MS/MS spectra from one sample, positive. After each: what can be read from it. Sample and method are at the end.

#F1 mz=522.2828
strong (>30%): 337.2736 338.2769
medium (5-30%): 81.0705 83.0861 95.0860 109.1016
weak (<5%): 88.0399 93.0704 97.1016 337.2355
The ion is C24H45NO9P+. Class: Glycerophospholipids. Confidence 0.99. tR 5.0 min.
Peak formulas, by exact mass: 81.0705: C6H9+; 83.0861: C6H11+; 88.0399: C3H6NO2+; 93.0704: C7H9+; 95.0860: C7H11+; 97.1016: C7H13+; 109.1016: C8H13+; 337.2736: C21H37O3+

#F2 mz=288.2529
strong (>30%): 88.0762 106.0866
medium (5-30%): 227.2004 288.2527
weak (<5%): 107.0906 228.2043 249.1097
[M+H]+, C16H33NO3, CCCCCCCCCCCC(=O)N(CCO)CCO, Lauryl diethanolamide [level 2] The spectrum does not place double bonds or branches. (Lipids and lipid-like molecules > Fatty Acyls). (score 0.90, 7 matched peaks). tR 4.9 min.
Peak formulas, by exact mass: 88.0762: C4H10NO+; 106.0866: C4H12NO2+; 227.2004: C14H27O2+; 288.2527: C16H34NO3+ precursor

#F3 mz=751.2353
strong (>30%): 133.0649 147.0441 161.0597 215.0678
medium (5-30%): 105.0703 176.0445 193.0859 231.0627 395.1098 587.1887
Ion C40H40NaO13+, likely [M+Na]+ of C40H40O13; structure open. Confidence 0.94. tR 4.8 min.
Peak formulas, by exact mass: 105.0703: C8H9+; 133.0649: C9H9O+; 147.0441: C9H7O2+; 161.0597: C10H9O2+; 176.0445: C8H9NaO3+•; 193.0859: C11H13O3+; 215.0678: C11H12NaO3+; 231.0627: C11H12NaO4+; 395.1098: C20H20NaO7+; 587.1887: C31H32NaO10+

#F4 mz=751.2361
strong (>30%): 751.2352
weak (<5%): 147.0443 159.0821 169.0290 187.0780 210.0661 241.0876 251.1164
Ion C40H40NaO13+, likely [M+Na]+ of C40H40O13; structure open. Another ion of the same compound would help confirm this. Confidence 0.92. tR 4.4 min.
Peak formulas, by exact mass: 147.0443: C9H7O2+; 210.0661: C12H11NaO2+•; 241.0876: C15H13O3+; 751.2352: C40H40NaO13+ precursor

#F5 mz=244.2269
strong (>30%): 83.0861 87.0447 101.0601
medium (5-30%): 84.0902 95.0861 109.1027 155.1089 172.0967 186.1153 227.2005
The ion is C14H30NO2+. Confidence 0.99. tR 5.0 min.
Peak formulas, by exact mass: 83.0861: C6H11+; 87.0447: C4H7O2+; 95.0861: C7H11+; 101.0601: C5H9O2+; 227.2005: C14H27O2+

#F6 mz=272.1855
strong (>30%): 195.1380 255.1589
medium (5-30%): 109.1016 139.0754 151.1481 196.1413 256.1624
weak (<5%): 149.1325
The ion is C14H26NO4+. Confidence 1.00. tR 4.2 min.
Peak formulas, by exact mass: 109.1016: C8H13+; 139.0754: C8H11O2+; 149.1325: C11H17+; 151.1481: C11H19+; 195.1380: C12H19O2+; 255.1589: C14H23O4+

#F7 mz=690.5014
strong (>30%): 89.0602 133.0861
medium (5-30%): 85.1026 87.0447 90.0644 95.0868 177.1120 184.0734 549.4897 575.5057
The ion is C33H72NO13+. Class: Organooxygen compounds. Confidence 0.97. tR 5.0 min.
Peak formulas, by exact mass: 87.0447: C4H7O2+; 89.0602: C4H9O2+; 95.0868: C7H11+; 133.0861: C6H13O3+; 177.1120: C8H17O4+; 184.0734: C9H12O4+•

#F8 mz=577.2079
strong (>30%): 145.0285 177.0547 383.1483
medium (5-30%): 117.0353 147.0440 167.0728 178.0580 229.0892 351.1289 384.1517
The ion is C32H33O10+. Confidence 0.90. tR 4.5 min.
Peak formulas, by exact mass: 145.0285: C9H5O2+; 147.0440: C9H7O2+; 177.0547: C10H9O3+; 351.1289: C14H23O10+; 383.1483: C22H23O6+

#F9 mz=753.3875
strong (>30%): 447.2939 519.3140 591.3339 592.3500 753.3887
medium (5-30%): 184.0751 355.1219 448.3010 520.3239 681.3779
Ion C41H50FN8O5+; neutral C41H49FN8O5, RDBE 21; structure open. tR 3.7 min.
Peak formulas, by exact mass: 355.1219: C18H16FN4O3+; 592.3500: C33H46N5O5+; 681.3779: C39H49N6O5+; 753.3887: C41H50FN8O5+ precursor

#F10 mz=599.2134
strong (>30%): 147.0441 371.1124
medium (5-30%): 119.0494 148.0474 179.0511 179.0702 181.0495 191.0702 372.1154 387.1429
Ion C31H35O12+, likely [M+H]+ of C31H34O12; structure open. Another ion of the same compound would help confirm this. Confidence 0.92. tR 3.6 min.
Peak formulas, by exact mass: 119.0494: C8H7O+; 147.0441: C9H7O2+; 179.0702: C10H11O3+; 181.0495: C9H9O4+; 191.0702: C11H11O3+; 371.1124: C20H19O7+

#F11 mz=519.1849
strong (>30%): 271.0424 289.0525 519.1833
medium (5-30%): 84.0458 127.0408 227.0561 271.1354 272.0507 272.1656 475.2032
Ion C24H32NaO11+, likely [M+Na]+ of C24H32O11; structure open. Confidence 0.94. tR 3.6 min.
Peak formulas, by exact mass: 227.0561: C10H11O6+; 271.0424: C9H12NaO8+; 289.0525: C9H14NaO9+; 519.1833: C24H32NaO11+ precursor

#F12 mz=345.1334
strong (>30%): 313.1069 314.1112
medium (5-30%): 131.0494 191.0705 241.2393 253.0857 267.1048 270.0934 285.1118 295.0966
The ion is C19H21O6+. Confidence 0.99. tR 4.4 min.
Peak formulas, by exact mass: 131.0494: C9H7O+; 191.0705: C11H11O3+; 253.0857: C16H13O3+; 285.1118: C17H17O4+; 295.0966: C18H15O4+; 313.1069: C18H17O5+

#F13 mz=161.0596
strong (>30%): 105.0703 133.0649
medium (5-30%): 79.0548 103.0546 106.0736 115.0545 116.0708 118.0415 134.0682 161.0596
The ion is C10H9O2+. May be an in-source fragment. Confidence 1.00. tR 4.3 min.
Peak formulas, by exact mass: 79.0548: C6H7+; 103.0546: C8H7+; 105.0703: C8H9+; 115.0545: C9H7+; 133.0649: C9H9O+; 161.0596: C10H9O2+ precursor

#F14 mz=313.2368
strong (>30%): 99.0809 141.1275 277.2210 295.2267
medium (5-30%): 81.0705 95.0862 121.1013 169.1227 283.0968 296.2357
The ion is C18H33O4+. Confidence 1.00. tR 4.2 min.
Peak formulas, by exact mass: 81.0705: C6H9+; 95.0862: C7H11+; 99.0809: C6H11O+; 121.1013: C9H13+; 141.1275: C9H17O+; 169.1227: C10H17O2+; 295.2267: C18H31O3+

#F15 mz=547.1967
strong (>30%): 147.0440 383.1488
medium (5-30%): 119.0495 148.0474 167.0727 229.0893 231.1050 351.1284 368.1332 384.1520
Not annotated. tR 4.6 min.

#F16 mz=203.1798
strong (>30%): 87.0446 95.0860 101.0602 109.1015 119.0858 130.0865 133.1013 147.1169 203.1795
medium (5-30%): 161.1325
The ion is C15H23+. Confidence 0.99. tR 3.8 min.
Peak formulas, by exact mass: 95.0860: C7H11+; 109.1015: C8H13+; 119.0858: C9H11+; 133.1013: C10H13+; 147.1169: C11H15+; 161.1325: C12H17+; 203.1795: C15H23+ precursor

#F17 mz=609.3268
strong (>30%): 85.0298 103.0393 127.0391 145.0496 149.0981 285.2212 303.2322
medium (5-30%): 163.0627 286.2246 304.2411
The ion is C32H49O11+. Confidence 0.92. tR 3.8 min.
Peak formulas, by exact mass: 103.0393: C4H7O3+; 127.0391: C6H7O3+; 145.0496: C6H9O4+; 285.2212: C20H29O+; 303.2322: C20H31O2+; 304.2411: C20H32O2+•

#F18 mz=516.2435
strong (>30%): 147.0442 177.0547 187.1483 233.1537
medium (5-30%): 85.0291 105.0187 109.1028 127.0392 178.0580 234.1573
Ion C24H38NO11+, likely [M+NH4]+ of C24H34O11; structure open. Confidence 0.93. tR 3.6 min.
Peak formulas, by exact mass: 85.0291: C4H5O2+; 105.0187: C3H5O4+; 127.0392: C6H7O3+; 147.0442: C9H7O2+; 177.0547: C10H9O3+; 187.1483: C14H19+; 233.1537: C15H21O2+

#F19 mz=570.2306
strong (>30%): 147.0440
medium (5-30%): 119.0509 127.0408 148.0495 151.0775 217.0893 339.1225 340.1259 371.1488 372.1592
Ion C30H36NO10+, likely [M+NH4]+ of C30H32O10; structure open. Confidence 0.95. tR 3.7 min.
Peak formulas, by exact mass: 147.0440: C9H7O2+; 217.0893: C16H11N+•; 339.1225: C20H19O5+; 371.1488: C21H23O6+; 372.1592: C24H22NO3+

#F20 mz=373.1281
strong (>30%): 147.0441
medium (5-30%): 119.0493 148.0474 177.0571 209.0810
Ion C20H21O7+, likely [M+H]+ of C20H20O7; structure open. Confidence 0.90. tR 3.9 min.
Peak formulas, by exact mass: 119.0493: C8H7O+; 147.0441: C9H7O2+; 209.0810: C11H13O4+

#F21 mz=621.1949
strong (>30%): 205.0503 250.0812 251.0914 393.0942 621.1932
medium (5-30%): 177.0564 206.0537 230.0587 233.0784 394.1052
Ion C31H34NaO12+, likely [M+Na]+ of C31H34O12; structure open. Confidence 0.98. tR 3.6 min.
Ranked candidates for C31H34O12 [M+Na]+: COc1cc(C(O)C(CO)Oc2c(OC)cc(C3Oc4c(O)cc(C=CC=O)cc4C3CO)cc2OC)cc(OC)c1O (in silico) (0.12); COc1cc(C(O)C(CO)Oc2c(OC)cc(C3Oc4c(OC)cc(C=CC(=O)O)cc4C3CO)cc2OC)ccc1O (in silico) (0.03); something else (0.85)
Peak formulas, by exact mass: 205.0503: C11H9O4+; 230.0587: C13H10O4+•; 233.0784: C11H14NaO4+; 250.0812: C11H15NaO5+•; 251.0914: C13H15O5+; 393.0942: C20H18NaO7+; 621.1932: C31H34NaO12+ precursor

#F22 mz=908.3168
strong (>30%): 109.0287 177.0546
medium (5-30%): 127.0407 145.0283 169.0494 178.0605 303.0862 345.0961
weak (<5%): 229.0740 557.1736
Ion C42H54NO21+, likely [M+NH4]+ of C42H50O21; structure open. Class: Carboxylic acids and derivatives. Confidence 0.91. tR 4.2 min.
Peak formulas, by exact mass: 109.0287: C6H5O2+; 145.0283: C9H5O2+; 169.0494: C8H9O4+; 177.0546: C10H9O3+; 303.0862: C16H15O6+; 345.0961: C18H17O7+; 557.1736: C21H33O17+

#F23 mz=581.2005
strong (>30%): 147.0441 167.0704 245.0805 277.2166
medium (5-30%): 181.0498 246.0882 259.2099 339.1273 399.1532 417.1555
Not annotated. tR 4.0 min.

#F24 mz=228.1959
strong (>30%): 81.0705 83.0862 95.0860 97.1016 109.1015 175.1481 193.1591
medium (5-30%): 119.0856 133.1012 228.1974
The ion is C13H26NO2+. Class: Fatty Acyls. Confidence 1.00. tR 4.2 min.
Peak formulas, by exact mass: 81.0705: C6H9+; 83.0862: C6H11+; 95.0860: C7H11+; 97.1016: C7H13+; 109.1015: C8H13+; 119.0856: C9H11+; 133.1012: C10H13+; 175.1481: C13H19+; 193.1591: C13H21O+; 228.1974: C13H26NO2+ precursor

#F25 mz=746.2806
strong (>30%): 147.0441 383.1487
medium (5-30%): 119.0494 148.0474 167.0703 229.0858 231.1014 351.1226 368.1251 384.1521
Ion C40H44NO13+, likely [M+NH4]+ of C40H40O13; structure open. Confidence 0.98. tR 4.4 min.
Ranked candidates for C40H40O13 [M+NH4]+: COc1cc(C2OC(c3cc(OC)c(O)c(OC)c3)C(COC(=O)C=Cc3ccc(O)cc3)C2COC(=O)C=Cc2ccc(O)cc2)cc(OC)c1O (0.30); COc1cc(C2OC(c3cc(OC)c(O)c(OC)c3)C(COC(=O)C=Cc3ccc(O)cc3)C2COC(=O)C=Cc2ccc(O)cc2)cc(CO)c1O (0.07); something else (0.63)
Peak formulas, by exact mass: 119.0494: C8H7O+; 147.0441: C9H7O2+; 167.0703: C9H11O3+; 229.0858: C14H13O3+; 231.1014: C14H15O3+; 351.1226: C21H19O5+; 383.1487: C22H23O6+

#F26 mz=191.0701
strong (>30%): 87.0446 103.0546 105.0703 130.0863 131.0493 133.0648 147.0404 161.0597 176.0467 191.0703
The ion is C11H11O3+. Confidence 0.99. tR 4.8 min.
Peak formulas, by exact mass: 87.0446: C4H7O2+; 103.0546: C8H7+; 105.0703: C8H9+; 131.0493: C9H7O+; 133.0648: C9H9O+; 161.0597: C10H9O2+; 176.0467: C10H8O3+•; 191.0703: C11H11O3+ precursor

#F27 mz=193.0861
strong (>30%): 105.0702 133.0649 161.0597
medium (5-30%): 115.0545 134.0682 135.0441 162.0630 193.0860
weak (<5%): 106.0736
The ion is C11H13O3+. Confidence 1.00. tR 4.4 min.
Peak formulas, by exact mass: 105.0702: C8H9+; 115.0545: C9H7+; 133.0649: C9H9O+; 135.0441: C8H7O2+; 161.0597: C10H9O2+; 193.0860: C11H13O3+ precursor

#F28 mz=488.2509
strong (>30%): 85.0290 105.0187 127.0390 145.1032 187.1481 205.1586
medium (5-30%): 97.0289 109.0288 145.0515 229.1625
Ion C23H38NO10+, likely [M+NH4]+ of C23H34O10; structure open. Confidence 0.94. tR 3.4 min.
Peak formulas, by exact mass: 85.0290: C4H5O2+; 97.0289: C5H5O2+; 105.0187: C3H5O4+; 109.0288: C6H5O2+; 127.0390: C6H7O3+; 187.1481: C14H19+; 205.1586: C14H21O+

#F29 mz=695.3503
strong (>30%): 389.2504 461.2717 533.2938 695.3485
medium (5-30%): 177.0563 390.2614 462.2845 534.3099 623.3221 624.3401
Not annotated. tR 3.4 min.

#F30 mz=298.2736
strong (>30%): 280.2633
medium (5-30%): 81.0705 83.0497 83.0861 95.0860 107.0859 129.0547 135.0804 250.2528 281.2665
The ion is C18H36NO2+. Confidence 1.00. tR 4.9 min.
Peak formulas, by exact mass: 81.0705: C6H9+; 83.0497: C5H7O+; 83.0861: C6H11+; 95.0860: C7H11+; 107.0859: C8H11+; 135.0804: C9H11O+; 250.2528: C17H32N+; 280.2633: C18H34NO+

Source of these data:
Organism: Zea mays
Instrument: Q-Exactive
Method: Q-Exactive LC-MS/MS
Health: infected
Dataset: 3D-Maize I
